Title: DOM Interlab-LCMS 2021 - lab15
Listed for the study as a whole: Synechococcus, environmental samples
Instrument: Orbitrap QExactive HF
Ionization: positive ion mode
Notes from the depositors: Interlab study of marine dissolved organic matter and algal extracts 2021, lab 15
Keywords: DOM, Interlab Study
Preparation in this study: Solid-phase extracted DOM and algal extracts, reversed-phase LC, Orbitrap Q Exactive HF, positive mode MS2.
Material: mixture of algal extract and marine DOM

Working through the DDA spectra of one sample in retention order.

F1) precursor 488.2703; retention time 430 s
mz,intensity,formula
59.0499,13,C3H7O+
117.0550,100,C5H9O3+
161.0808,13,C7H13O4+
249.1335,3,
303.3433,5,
488.2677,11,precursor
Call: Likely formula C20H38O12 ([M+NH4]+, ion C20H42NO12+). Likely class: Carboxylic acids and derivatives. Estimated probability 0.93.
Chance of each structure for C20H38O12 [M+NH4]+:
- 46% COC(=O)COCCOCCOCCOCCOCCOCCOCCOCC(=O)OC
- 8% O=C(O)CCOCCOCCOCCOCCOCCOCCOCCOCCC(=O)O
- 46% not listed

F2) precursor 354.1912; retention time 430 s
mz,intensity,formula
88.0399,26,C3H6NO2+
95.0861,12,C7H11+
155.1068,7,C9H15O2+
175.1119,11,C12H15O+
202.1228,11,C13H16NO+
203.1067,14,C13H15O2+
230.1172,8,
234.1491,8,C14H20NO2+
262.1437,12,C15H20NO3+
294.1703,31,C16H24NO4+
308.1867,7,C17H26NO4+
322.1302,9,
322.1646,10,
354.1907,100,precursor
Call: Likely formula C18H27NO6 ([M+H]+, ion C18H28NO6+). Likely class: Carboxylic acids and derivatives. Estimated probability 0.92.
Chance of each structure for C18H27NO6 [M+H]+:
- 12% COC(=O)CC1C(C(C)=CC=CC(C)C(=O)OC)CNC1C(=O)OC (in silico)
- 88% not listed

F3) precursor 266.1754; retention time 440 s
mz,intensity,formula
192.1019,1,C11H14NO2+
194.0495,1,
206.0813,3,
206.1173,3,C12H16NO2+
206.1539,2,C13H20NO+
220.0949,1,
220.1333,1,C13H18NO2+
234.0760,2,
234.1128,2,
234.1490,22,C14H20NO2+
243.0805,1,
248.0959,2,
248.1266,2,
266.1752,100,precursor
Call: The ion is C15H24NO3+. Estimated probability 0.99.

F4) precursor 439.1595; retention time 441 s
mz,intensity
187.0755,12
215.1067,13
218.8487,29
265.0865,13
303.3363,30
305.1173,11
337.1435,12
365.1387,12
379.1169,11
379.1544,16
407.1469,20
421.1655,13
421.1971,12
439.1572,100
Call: Unassigned.

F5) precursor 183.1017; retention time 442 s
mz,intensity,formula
95.0862,4,
105.0704,8,C8H9+
109.0652,9,C7H9O+
123.0808,100,C8H11O+
133.0650,8,C9H9O+
151.0755,13,C9H11O2+
153.0700,3,
155.0857,17,
165.0912,11,C10H13O2+
168.0935,12,
183.1020,59,precursor
Call: The ion is C10H15O3+. Estimated probability 1.00.

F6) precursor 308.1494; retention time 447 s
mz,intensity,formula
138.0916,4,C8H12NO+
150.0916,23,C9H12NO+
153.0548,5,C8H9O3+
164.1073,5,C10H14NO+
202.1227,6,C13H16NO+
220.0967,5,C12H14NO3+
230.1176,11,C14H16NO2+
248.0907,4,
248.1278,6,
258.1128,79,C15H16NO3+
262.1434,6,
276.1232,33,C15H18NO4+
290.1386,5,C16H20NO4+
308.1497,100,precursor
Call: Likely formula C16H21NO5 ([M+H]+, ion C16H22NO5+). Estimated probability 0.90.

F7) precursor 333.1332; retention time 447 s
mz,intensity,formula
199.1117,10,C14H15O+
213.0913,14,C14H13O2+
227.1068,16,C15H15O2+
231.1021,11,C14H15O3+
241.1223,10,C16H17O2+
245.1174,11,C15H17O3+
255.1016,12,C16H15O3+
259.0966,11,C15H15O4+
259.1330,11,C16H19O3+
273.0753,11,
273.1123,21,C16H17O4+
287.1269,18,
315.1200,14,
333.1331,100,precursor
Call: The ion is C18H21O6+. Estimated probability 0.99.

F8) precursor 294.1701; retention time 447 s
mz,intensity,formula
80.0501,14,C5H6N+
95.0861,18,C7H11+
140.0707,9,C7H10NO2+
145.1014,5,C11H13+
166.0864,8,C9H12NO2+
174.1280,6,C12H16N+
177.0911,5,C11H13O2+
202.1227,18,C13H16NO+
205.1225,10,C13H17O2+
206.1176,5,C12H16NO2+
230.1176,6,C14H16NO2+
234.1490,17,C14H20NO2+
262.1439,17,C15H20NO3+
294.1703,100,precursor
Call: The ion is C16H24NO4+. Estimated probability 0.99.

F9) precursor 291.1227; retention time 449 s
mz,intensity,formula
185.0962,11,C13H13O+
189.0911,9,C12H13O2+
203.0706,10,C12H11O3+
203.1068,12,C13H15O2+
213.0911,12,C14H13O2+
217.0864,15,C13H13O3+
217.1224,10,C14H17O2+
231.0656,13,C13H11O4+
231.1019,30,C14H15O3+
245.1172,16,C15H17O3+
259.0963,11,C15H15O4+
263.1067,9,
273.1119,13,C16H17O4+
291.1221,100,precursor
Call: The ion is C16H19O5+. Estimated probability 1.00.

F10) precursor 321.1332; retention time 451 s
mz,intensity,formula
173.0963,10,C12H13O+
187.1117,10,C13H15O+
201.0912,11,C13H13O2+
215.1069,12,C14H15O2+
229.0864,9,C14H13O3+
243.1017,11,C15H15O3+
247.0966,10,C14H15O4+
261.0757,11,C14H13O5+
261.1121,17,C15H17O4+
261.1261,11,
275.1277,13,C16H19O4+
293.1183,11,
303.1227,11,C17H19O5+
321.1324,100,precursor
Call: Likely formula C17H20O6 ([M+H]+, ion C17H21O6+). Estimated probability 0.71.

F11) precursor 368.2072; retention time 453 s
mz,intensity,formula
94.0657,4,C6H8N+
95.0861,13,C7H11+
102.0554,16,C4H8NO2+
155.1067,6,C9H15O2+
166.0864,3,
180.1020,4,C10H14NO2+
205.1225,3,
216.1383,6,C14H18NO+
240.1229,3,
244.1333,3,
248.1645,6,C15H22NO2+
276.1594,3,C16H22NO3+
308.1858,81,C17H26NO4+
368.2068,100,precursor
Call: Likely formula C19H29NO6 ([M+H]+, ion C19H30NO6+). Estimated probability 0.90.

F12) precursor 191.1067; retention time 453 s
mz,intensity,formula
117.0702,5,C9H9+
131.0857,16,C10H11+
135.0806,8,C9H11O+
145.0649,6,C10H9O+
145.1013,16,C11H13+
149.0598,5,C9H9O2+
149.0962,6,C10H13O+
154.0499,11,
159.0806,5,C11H11O+
163.0754,14,C10H11O2+
163.1118,9,C11H15O+
173.0598,7,
173.0962,15,C12H13O+
191.1068,100,precursor
Call: The ion is C12H15O2+. Estimated probability 1.00.

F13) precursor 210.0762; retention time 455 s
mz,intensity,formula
150.0916,5,
154.0500,100,C7H8NO3+
178.0864,3,
196.0606,64,C9H10NO4+
210.0763,94,precursor
Call: The ion is C10H12NO4+. Estimated probability 1.00.

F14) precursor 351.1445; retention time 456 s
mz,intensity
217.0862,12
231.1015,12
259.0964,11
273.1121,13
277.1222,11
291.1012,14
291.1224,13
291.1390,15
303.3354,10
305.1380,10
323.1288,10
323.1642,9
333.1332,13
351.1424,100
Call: No annotation.

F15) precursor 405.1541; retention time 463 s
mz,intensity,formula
218.2618,7,
239.1065,7,C16H15O2+
267.1017,6,C17H15O3+
281.1171,6,C18H17O3+
285.1105,8,
299.1266,9,
303.3413,8,
327.1205,8,
345.0944,6,
345.1338,8,C19H21O6+
359.1470,7,
373.1391,6,
387.1455,10,C21H23O7+
405.1548,100,precursor
Call: The ion is C21H25O8+. Estimated probability 0.94.

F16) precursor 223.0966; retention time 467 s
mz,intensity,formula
135.0805,3,
149.0599,100,C9H9O2+
163.0754,13,C10H11O2+
167.0856,4,
181.1009,3,
191.0704,5,C11H11O3+
195.0806,5,
195.1169,8,
208.0885,3,
223.0966,53,precursor
Call: The ion is C12H15O4+. Estimated probability 1.00.

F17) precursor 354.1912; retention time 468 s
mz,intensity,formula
88.0399,29,C3H6NO2+
95.0861,13,C7H11+
175.1119,12,C12H15O+
202.1228,14,C13H16NO+
203.1068,15,C13H15O2+
230.1174,10,
234.1491,11,C14H20NO2+
262.1070,7,
262.1439,16,C15H20NO3+
294.1703,52,C16H24NO4+
322.1300,10,
322.1655,10,C17H24NO5+
336.2169,8,
354.1909,100,precursor
Call: Likely formula C18H27NO6 ([M+H]+, ion C18H28NO6+). Estimated probability 0.92.
Chance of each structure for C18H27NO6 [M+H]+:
- 12% COC(=O)CC1C(C(C)=CC=CC(C)C(=O)OC)CNC1C(=O)OC (in silico)
- 88% not listed

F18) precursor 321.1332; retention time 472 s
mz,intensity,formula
173.0961,10,C12H13O+
187.0754,9,C12H11O2+
201.0911,12,C13H13O2+
215.1069,14,C14H15O2+
229.0863,9,C14H13O3+
243.1019,13,C15H15O3+
261.0759,11,C14H13O5+
261.1123,18,C15H17O4+
261.1271,11,
275.1278,13,C16H19O4+
293.1182,10,
293.1546,9,
303.1227,12,C17H19O5+
321.1326,100,precursor
Call: Likely formula C17H20O6 ([M+H]+, ion C17H21O6+). Estimated probability 0.71.

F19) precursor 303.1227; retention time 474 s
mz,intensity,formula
197.0962,10,C14H13O+
201.0910,10,C13H13O2+
215.1068,14,C14H15O2+
225.0911,9,C15H13O2+
229.0861,12,C14H13O3+
229.1223,13,C15H17O2+
243.0653,10,C14H11O4+
243.1015,26,C15H15O3+
243.1380,14,
257.1169,16,
257.1534,11,
271.0953,10,
285.1113,10,
303.1224,100,precursor
Call: The ion is C17H19O5+. May be an in-source fragment. Estimated probability 0.99.

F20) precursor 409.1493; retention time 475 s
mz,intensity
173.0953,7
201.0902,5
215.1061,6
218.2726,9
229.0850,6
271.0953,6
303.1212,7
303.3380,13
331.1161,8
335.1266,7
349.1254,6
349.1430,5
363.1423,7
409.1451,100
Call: Not annotated.

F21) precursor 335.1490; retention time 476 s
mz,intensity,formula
187.1116,11,C13H15O+
201.0910,12,C13H13O2+
215.0704,12,C13H11O3+
215.1068,14,C14H15O2+
229.0861,12,C14H13O3+
247.0968,11,C14H15O4+
257.1172,13,C16H17O3+
275.0914,18,C15H15O5+
275.1067,12,
275.1279,16,C16H19O4+
289.1435,14,C17H21O4+
307.1342,12,
317.1349,14,
335.1486,100,precursor
Call: The ion is C18H23O6+. Estimated probability 0.99.

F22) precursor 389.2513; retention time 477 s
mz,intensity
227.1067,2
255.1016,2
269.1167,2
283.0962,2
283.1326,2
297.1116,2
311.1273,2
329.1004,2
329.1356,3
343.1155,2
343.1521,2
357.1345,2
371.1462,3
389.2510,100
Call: Unknown.

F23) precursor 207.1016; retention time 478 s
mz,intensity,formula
119.0858,8,C9H11+
133.1013,6,C10H13+
147.0441,8,C9H7O2+
147.0805,21,C10H11O+
147.1168,5,
161.0961,12,C11H13O+
165.0911,5,C10H13O2+
175.0755,7,C11H11O2+
179.0706,6,C10H11O3+
179.0856,5,
179.1066,9,C11H15O2+
189.0911,15,C12H13O2+
192.0934,8,
207.1018,100,precursor
Call: The ion is C12H15O3+. Estimated probability 1.00.

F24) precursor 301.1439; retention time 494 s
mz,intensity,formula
185.0962,9,C13H13O+
199.1119,9,C14H15O+
213.0911,14,C14H13O2+
213.1275,11,C15H17O+
227.1067,16,C15H15O2+
241.0858,19,C15H13O3+
241.1223,25,C16H17O2+
255.1016,10,C16H15O3+
255.1380,16,C17H19O2+
269.1167,8,
273.1117,8,
273.1481,8,
283.1328,11,C18H19O3+
301.1425,100,precursor
Call: The ion is C18H21O4+. Estimated probability 1.00.

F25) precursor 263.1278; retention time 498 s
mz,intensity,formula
157.1013,7,C12H13+
161.0962,8,C11H13O+
175.0755,9,C11H11O2+
175.1119,9,C12H15O+
189.0911,13,C12H13O2+
203.0705,19,C12H11O3+
203.1068,22,C13H15O2+
217.0862,8,C13H13O3+
217.1225,11,C14H17O2+
231.0655,7,
231.1017,9,C14H15O3+
235.1119,9,
245.1175,10,C15H17O3+
263.1274,100,precursor
Call: The ion is C15H19O4+. Estimated probability 1.00.

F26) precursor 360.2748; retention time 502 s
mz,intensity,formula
95.0861,25,C7H11+
98.0971,9,C6H12N+
112.1124,8,C7H14N+
123.0808,19,C8H11O+
140.1071,45,C8H14NO+
155.1067,28,C9H15O2+
158.1177,17,C8H16NO2+
172.1333,100,C9H18NO2+
190.1440,38,C9H20NO3+
218.0649,11,
303.3377,12,
324.2534,10,C19H34NO3+
342.2639,19,C19H36NO4+
360.2745,68,precursor
Call: Likely formula C19H37NO5 ([M+H]+, ion C19H38NO5+). Estimated probability 0.95.

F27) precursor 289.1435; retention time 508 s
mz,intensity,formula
173.0963,7,C12H13O+
187.1119,9,C13H15O+
201.0912,13,C13H13O2+
201.1275,7,C14H17O+
215.1069,13,C14H15O2+
229.0862,21,C14H13O3+
229.1225,22,C15H17O2+
243.1018,10,C15H15O3+
243.1381,13,C16H19O2+
257.0811,8,
257.1161,7,
261.1109,8,
271.1328,10,C17H19O3+
289.1430,100,precursor
Call: The ion is C17H21O4+. Estimated probability 1.00.

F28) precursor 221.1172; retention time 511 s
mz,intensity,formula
119.0859,4,C9H11+
133.1014,6,C10H13+
147.0806,6,C10H11O+
161.0598,9,C10H9O2+
161.0963,20,C11H13O+
175.0755,4,C11H11O2+
175.1119,11,C12H15O+
179.1068,10,C11H15O2+
189.0911,4,C12H13O2+
193.0862,4,C11H13O3+
193.1014,5,
203.1068,15,C13H15O2+
206.1094,5,
221.1176,100,precursor
Call: The ion is C13H17O3+. Estimated probability 1.00.

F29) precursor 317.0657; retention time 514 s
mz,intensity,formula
197.0962,2,
211.1117,3,
215.1068,2,
229.1222,3,
243.1014,3,
243.1384,2,
257.0809,3,
257.1168,6,
257.1533,2,
271.1325,3,
285.1105,3,
299.1272,3,
302.0421,50,C15H10O7+•
317.0657,100,precursor
Call: The ion is C16H13O7+. Estimated probability 0.99.

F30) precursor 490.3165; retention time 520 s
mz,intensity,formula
81.0341,2,
110.0968,67,C7H12N+
303.3303,3,
416.3161,11,C26H42NO3+
454.2946,3,
462.3221,3,
472.3056,38,
490.3163,100,precursor
Call: The ion is C28H44NO6+. Estimated probability 1.00.
Chance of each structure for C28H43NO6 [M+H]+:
- 14% Borrelidin, CC1CC(C)CC(C)C(O)C(C#N)=CC=CCC(C2CCCC2C(=O)O)OC(=O)CC(O)C(C)C1
- 86% not listed

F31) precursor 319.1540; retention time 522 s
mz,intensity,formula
199.0755,8,C13H11O2+
199.1119,11,C14H15O+
213.0912,10,C14H13O2+
213.1276,9,C15H17O+
227.1067,8,C15H15O2+
231.1017,10,C14H15O3+
241.1223,11,C16H17O2+
245.1173,11,C15H17O3+
259.0966,18,C15H15O4+
259.1331,19,C16H19O3+
273.1121,9,C16H17O4+
273.1484,13,C17H21O3+
301.1425,12,
319.1536,100,precursor
Call: The ion is C18H23O5+. Estimated probability 0.98.

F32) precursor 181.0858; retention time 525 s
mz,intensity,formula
91.0548,2,
93.0704,15,C7H9+
107.0496,3,C7H7O+
107.0859,6,C8H11+
117.0702,8,
121.0650,6,C8H9O+
121.1015,2,
135.0806,50,C9H11O+
139.0754,4,C8H11O2+
149.0598,4,
153.0911,11,C9H13O2+
163.0753,10,C10H11O2+
166.0780,4,
181.0861,100,precursor
Call: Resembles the [M+H-H2O]+ spectrum of 3,4-dihydroxyphenylglycol (OCC(O)c1ccc(O)c(O)c1, m/z 153.0546); the precursor differs by +C2H4. That gives C10H13O3+. Treat the relationship as a lead only.

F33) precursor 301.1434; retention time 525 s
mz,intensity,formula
199.1117,10,C14H15O+
213.0911,12,C14H13O2+
213.1274,10,C15H17O+
227.1066,13,C15H15O2+
227.1429,7,C16H19O+
241.0859,16,C15H13O3+
241.1223,28,C16H17O2+
255.1017,8,C16H15O3+
255.1379,14,C17H19O2+
269.1169,8,
273.1118,8,
273.1484,8,C17H21O3+
283.1326,12,
301.1425,100,precursor
Call: The ion is C18H21O4+. May be an in-source fragment. Estimated probability 1.00.
